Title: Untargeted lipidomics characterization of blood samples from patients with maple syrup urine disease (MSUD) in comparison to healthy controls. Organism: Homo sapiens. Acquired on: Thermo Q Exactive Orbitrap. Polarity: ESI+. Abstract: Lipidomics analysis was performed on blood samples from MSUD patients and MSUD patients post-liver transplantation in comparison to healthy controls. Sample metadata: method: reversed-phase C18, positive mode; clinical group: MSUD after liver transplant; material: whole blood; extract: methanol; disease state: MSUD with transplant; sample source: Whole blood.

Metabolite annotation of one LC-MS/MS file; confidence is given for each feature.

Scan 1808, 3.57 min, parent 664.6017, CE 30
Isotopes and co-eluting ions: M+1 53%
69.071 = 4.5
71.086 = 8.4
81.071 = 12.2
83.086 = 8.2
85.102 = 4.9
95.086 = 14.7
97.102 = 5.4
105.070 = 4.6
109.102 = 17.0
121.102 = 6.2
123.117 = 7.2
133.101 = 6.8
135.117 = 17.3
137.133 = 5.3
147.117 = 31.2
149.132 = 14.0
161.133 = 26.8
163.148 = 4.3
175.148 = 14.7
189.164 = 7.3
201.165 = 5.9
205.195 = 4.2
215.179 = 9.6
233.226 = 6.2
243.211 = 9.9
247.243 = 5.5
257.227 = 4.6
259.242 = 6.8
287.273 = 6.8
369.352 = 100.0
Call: Level 3: CE 18:3 | C45H74O2 | [M+NH4]+.
Fragment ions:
369.352 C27H45+
259.242 C19H31+
257.227 C19H29+
247.243 C18H31+
243.211 C18H27+
205.195 C15H25+
201.165 C15H21+
189.164 C14H21+
175.148 C13H19+
163.148 C12H19+
161.133 C12H17+
149.132 C11H17+
147.117 C11H15+
137.133 C10H17+
135.117 C10H15+
133.101 C10H13+
123.117 C9H15+
121.102 C9H13+
109.102 C8H13+
105.070 C8H9+
97.102 C7H13+
95.086 C7H11+
85.102 C6H13+
83.086 C6H11+
81.071 C6H9+
71.086 C5H11+
69.071 C5H9+

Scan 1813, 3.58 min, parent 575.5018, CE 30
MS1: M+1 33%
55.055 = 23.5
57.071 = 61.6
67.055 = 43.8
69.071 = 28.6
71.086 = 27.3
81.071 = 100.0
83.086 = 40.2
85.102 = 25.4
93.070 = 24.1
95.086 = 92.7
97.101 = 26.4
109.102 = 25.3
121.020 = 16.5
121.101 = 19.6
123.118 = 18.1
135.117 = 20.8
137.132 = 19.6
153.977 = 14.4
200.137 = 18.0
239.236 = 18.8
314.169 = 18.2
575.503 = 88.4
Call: Composition C37H67O4+; not identified further. Likely class: Glycerolipids. (p = 1.00).
Fragment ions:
575.503 C37H67O4+ precursor
137.132 C10H17+
135.117 C10H15+
123.118 C9H15+
121.101 C9H13+
109.102 C8H13+
97.101 C7H13+
95.086 C7H11+
93.070 C7H9+
85.102 C6H13+
83.086 C6H11+
81.071 C6H9+
71.086 C5H11+
69.071 C5H9+
67.055 C5H7+
57.071 C4H9+
55.055 C4H7+

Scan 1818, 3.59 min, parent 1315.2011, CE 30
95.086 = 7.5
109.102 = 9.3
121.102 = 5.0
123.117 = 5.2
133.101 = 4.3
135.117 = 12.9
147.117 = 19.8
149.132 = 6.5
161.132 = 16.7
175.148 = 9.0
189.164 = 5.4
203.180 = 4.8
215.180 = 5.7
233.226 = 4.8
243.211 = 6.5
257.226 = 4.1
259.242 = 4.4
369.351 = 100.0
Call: [2M+NH4]+ of CE 18:2, C45H76O2. This ion alone may not settle the call. (p = 0.91).
Fragment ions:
369.351 C27H45+
259.242 C19H31+
257.226 C19H29+
243.211 C18H27+
233.226 C17H29+
215.180 C16H23+
203.180 C15H23+
189.164 C14H21+
175.148 C13H19+
161.132 C12H17+
149.132 C11H17+
147.117 C11H15+
135.117 C10H15+
133.101 C10H13+
123.117 C9H15+
121.102 C9H13+
109.102 C8H13+
95.086 C7H11+

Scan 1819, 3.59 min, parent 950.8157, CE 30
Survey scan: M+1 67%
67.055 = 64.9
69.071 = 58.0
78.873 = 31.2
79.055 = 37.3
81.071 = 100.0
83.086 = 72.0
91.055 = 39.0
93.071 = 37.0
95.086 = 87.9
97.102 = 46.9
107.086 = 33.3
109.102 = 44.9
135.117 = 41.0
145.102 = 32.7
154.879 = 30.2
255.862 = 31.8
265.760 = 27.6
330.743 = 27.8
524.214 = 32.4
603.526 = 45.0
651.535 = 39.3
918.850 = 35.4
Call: Composition C61H108NO6+; not identified further. Likely class: Glycerolipids. (p = 1.00).
Fragment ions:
651.535 C43H71O4+
603.526 C38H69NO4+•
145.102 C11H13+
135.117 C10H15+
109.102 C8H13+
107.086 C8H11+
97.102 C7H13+
95.086 C7H11+
93.071 C7H9+
91.055 C7H7+
83.086 C6H11+
81.071 C6H9+
79.055 C6H7+
69.071 C5H9+
67.055 C5H7+

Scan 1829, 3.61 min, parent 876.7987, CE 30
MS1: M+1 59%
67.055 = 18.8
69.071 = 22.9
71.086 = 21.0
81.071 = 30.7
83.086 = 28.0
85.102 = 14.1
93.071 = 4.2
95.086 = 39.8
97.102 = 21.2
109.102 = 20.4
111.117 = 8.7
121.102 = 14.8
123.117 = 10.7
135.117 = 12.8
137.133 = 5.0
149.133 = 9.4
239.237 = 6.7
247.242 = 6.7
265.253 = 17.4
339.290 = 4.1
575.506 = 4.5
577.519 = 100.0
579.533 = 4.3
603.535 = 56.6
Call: Level 3: TG 52:2 | C55H102O6 | [M+NH4]+.
Fragment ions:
603.535 C39H71O4+
577.519 C37H69O4+
575.506 C37H67O4+
339.290 C21H39O3+
265.253 C18H33O+
239.237 C16H31O+
149.133 C11H17+
137.133 C10H17+
135.117 C10H15+
123.117 C9H15+
121.102 C9H13+
111.117 C8H15+
109.102 C8H13+
97.102 C7H13+
95.086 C7H11+
93.071 C7H9+
85.102 C6H13+
83.086 C6H11+
81.071 C6H9+
71.086 C5H11+
69.071 C5H9+
67.055 C5H7+

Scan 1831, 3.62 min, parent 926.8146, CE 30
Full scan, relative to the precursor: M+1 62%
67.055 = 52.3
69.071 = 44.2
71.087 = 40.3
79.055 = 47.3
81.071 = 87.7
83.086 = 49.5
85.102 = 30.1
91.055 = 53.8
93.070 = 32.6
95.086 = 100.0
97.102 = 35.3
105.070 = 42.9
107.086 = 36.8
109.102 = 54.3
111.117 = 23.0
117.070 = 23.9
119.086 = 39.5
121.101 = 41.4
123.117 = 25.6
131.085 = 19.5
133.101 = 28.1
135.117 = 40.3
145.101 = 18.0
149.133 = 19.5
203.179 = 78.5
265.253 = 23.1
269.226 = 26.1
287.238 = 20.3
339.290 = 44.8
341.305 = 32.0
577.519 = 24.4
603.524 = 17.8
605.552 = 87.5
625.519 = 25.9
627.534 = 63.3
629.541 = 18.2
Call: Composition C57H109NNaO6+; not identified further. This ion alone may not settle the call. (p = 0.96).
Fragment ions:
627.534 C39H72NaO4+
625.519 C39H70NaO4+
287.238 C20H31O+
203.179 C15H23+
149.133 C11H17+
145.101 C11H13+
135.117 C10H15+
131.085 C10H11+
123.117 C9H15+
121.101 C9H13+
119.086 C9H11+
117.070 C9H9+
111.117 C8H15+
109.102 C8H13+
107.086 C8H11+
105.070 C8H9+
97.102 C7H13+
95.086 C7H11+
93.070 C7H9+
91.055 C7H7+
85.102 C6H13+
83.086 C6H11+
81.071 C6H9+
79.055 C6H7+
71.087 C5H11+
69.071 C5H9+
67.055 C5H7+

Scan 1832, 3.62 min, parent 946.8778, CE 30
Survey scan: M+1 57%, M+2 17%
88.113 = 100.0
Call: Composition C60H116NO6+; not identified further. Likely class: Glycerolipids. (p = 0.92)

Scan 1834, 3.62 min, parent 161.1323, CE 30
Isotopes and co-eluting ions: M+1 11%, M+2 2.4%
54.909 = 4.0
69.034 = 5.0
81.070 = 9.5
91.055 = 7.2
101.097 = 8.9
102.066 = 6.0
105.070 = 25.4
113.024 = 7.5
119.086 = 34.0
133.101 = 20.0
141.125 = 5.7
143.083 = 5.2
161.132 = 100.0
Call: Composition C12H17+; not identified further. Possibly formed in the source. (p = 1.00).
Fragment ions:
161.132 C12H17+ precursor
133.101 C10H13+ loss of C2H4
119.086 C9H11+ loss of C3H6
105.070 C8H9+ loss of C4H8
91.055 C7H7+ loss of C5H10
81.070 C6H9+ loss of C6H8

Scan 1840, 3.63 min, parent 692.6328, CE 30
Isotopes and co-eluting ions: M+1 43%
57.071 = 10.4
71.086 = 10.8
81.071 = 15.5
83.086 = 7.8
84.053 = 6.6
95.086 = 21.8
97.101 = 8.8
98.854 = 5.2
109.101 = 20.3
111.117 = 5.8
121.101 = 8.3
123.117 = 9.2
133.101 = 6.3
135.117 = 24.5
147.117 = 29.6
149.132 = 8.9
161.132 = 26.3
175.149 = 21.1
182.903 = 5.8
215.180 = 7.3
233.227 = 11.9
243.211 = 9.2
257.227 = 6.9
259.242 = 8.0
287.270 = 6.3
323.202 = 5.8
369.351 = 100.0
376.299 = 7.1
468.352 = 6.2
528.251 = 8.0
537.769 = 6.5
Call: Level 3: CE 20:3 | C47H78O2 | [M+NH4]+.
Fragment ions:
323.202 C22H27O2+
259.242 C19H31+
257.227 C19H29+
243.211 C18H27+
233.227 C17H29+
215.180 C16H23+
175.149 C13H19+
149.132 C11H17+
147.117 C11H15+
135.117 C10H15+
133.101 C10H13+
123.117 C9H15+
121.101 C9H13+
111.117 C8H15+
109.101 C8H13+
97.101 C7H13+
95.086 C7H11+
83.086 C6H11+
81.071 C6H9+
71.086 C5H11+
57.071 C4H9+

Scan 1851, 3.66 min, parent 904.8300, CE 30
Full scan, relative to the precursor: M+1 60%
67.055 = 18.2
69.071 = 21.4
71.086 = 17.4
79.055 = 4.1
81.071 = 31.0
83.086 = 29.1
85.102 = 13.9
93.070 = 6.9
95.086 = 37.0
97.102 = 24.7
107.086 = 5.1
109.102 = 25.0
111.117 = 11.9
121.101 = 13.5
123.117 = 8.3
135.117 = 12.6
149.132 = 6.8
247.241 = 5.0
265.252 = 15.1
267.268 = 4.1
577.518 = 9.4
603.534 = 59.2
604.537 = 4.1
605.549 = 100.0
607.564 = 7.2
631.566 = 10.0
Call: Lipid: TG 54:2 (C57H106O6, [M+NH4]+). Sum composition; the individual chains are not resolved.
Fragment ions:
631.566 C41H75O4+
149.132 C11H17+
135.117 C10H15+
123.117 C9H15+
121.101 C9H13+
111.117 C8H15+
109.102 C8H13+
107.086 C8H11+
97.102 C7H13+
95.086 C7H11+
93.070 C7H9+
85.102 C6H13+
83.086 C6H11+
81.071 C6H9+
79.055 C6H7+
71.086 C5H11+
69.071 C5H9+
67.055 C5H7+

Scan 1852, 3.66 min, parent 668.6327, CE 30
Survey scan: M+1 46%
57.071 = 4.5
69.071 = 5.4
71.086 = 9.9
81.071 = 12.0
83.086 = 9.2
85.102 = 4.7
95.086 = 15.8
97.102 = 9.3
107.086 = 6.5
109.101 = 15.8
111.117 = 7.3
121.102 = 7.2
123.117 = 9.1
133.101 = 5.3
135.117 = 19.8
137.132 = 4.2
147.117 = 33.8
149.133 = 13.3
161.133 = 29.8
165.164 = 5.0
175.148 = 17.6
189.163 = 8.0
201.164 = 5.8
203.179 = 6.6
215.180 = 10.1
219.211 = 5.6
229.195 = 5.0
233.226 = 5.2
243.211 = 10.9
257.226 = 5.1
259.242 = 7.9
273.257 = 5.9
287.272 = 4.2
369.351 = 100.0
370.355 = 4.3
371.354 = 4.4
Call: CE 18:1, C45H78O2, [M+NH4]+; cholesteryl ester by its class-specific fragments.
Fragment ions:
369.351 C27H45+
243.211 C18H27+
233.226 C17H29+
219.211 C16H27+
215.180 C16H23+
203.179 C15H23+
201.164 C15H21+
175.148 C13H19+
165.164 C12H21+
161.133 C12H17+
149.133 C11H17+
147.117 C11H15+
137.132 C10H17+
135.117 C10H15+
133.101 C10H13+
123.117 C9H15+
121.102 C9H13+
111.117 C8H15+
109.101 C8H13+
107.086 C8H11+
97.102 C7H13+
95.086 C7H11+
85.102 C6H13+
83.086 C6H11+
81.071 C6H9+
71.086 C5H11+
69.071 C5H9+
57.071 C4H9+

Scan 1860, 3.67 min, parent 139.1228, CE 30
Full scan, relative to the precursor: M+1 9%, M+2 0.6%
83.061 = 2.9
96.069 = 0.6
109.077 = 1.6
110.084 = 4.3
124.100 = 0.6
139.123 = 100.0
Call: Likely formula C8H14N2 ([M+H]+, ion C8H15N2+). (p = 0.81).
Fragment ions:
139.123 C8H15N2+ precursor
109.077 C6H9N2+ loss of C2H6
83.061 C4H7N2+ loss of C4H8

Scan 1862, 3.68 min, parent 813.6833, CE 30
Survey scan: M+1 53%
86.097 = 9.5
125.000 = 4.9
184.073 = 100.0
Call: SM 42:2;O2, C47H93N2O6P, [M+H]+; sphingomyelin by its class-specific fragments.
Fragment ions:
184.073 C5H15NO4P+
125.000 C2H6O4P+
86.097 C5H12N+

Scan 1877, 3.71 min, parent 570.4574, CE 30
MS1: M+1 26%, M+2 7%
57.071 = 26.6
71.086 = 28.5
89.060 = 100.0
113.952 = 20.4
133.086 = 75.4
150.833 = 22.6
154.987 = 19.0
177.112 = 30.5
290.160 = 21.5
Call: Composition C29H64NO9+; not identified further. Likely class: Organooxygen compounds. (p = 1.00).
Fragment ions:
290.160 C13H24NO6+
177.112 C8H17O4+
133.086 C6H13O3+
89.060 C4H9O2+
71.086 C5H11+
57.071 C4H9+

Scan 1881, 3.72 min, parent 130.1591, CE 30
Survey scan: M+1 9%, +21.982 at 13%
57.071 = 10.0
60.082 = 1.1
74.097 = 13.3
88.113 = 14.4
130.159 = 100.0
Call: Composition C8H20N+; not identified further. Likely class: Organonitrogen compounds. (p = 1.00).
Fragment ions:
130.159 C8H20N+ precursor
88.113 C5H14N+ loss of C3H6
74.097 C4H12N+ loss of C4H8
60.082 C3H10N+ loss of C5H10
57.071 C4H9+ loss of C4H11N

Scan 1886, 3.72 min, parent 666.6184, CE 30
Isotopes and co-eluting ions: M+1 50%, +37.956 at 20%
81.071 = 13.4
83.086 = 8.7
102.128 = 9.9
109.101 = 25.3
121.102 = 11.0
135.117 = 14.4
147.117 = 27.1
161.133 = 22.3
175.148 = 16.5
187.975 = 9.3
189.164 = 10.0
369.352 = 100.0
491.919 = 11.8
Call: CE 18:2, C45H76O2, [M+NH4]+; cholesteryl ester by its class-specific fragments. Double-bond position and branching are not determined.
Fragment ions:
369.352 C27H45+
189.164 C14H21+
175.148 C13H19+
161.133 C12H17+
147.117 C11H15+
135.117 C10H15+
121.102 C9H13+
109.101 C8H13+
102.128 C6H16N+
83.086 C6H11+
81.071 C6H9+

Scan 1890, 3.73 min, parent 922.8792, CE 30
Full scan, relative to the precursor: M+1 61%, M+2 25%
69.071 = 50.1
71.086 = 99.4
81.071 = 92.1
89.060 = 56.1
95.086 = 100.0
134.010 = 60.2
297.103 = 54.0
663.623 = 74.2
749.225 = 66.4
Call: Composition C58H116NO6+; not identified further. Likely class: Glycerolipids. (p = 0.98).
Fragment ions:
95.086 C7H11+
81.071 C6H9+
71.086 C5H11+
69.071 C5H9+

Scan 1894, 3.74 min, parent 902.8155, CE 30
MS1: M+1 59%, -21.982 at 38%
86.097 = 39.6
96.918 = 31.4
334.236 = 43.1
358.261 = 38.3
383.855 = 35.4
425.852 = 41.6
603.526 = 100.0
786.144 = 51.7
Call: Composition C57H108NO6+; not identified further. Likely class: Glycerolipids. (p = 0.99).
Fragment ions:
603.526 C38H69NO4+•
358.261 C19H36NO5+
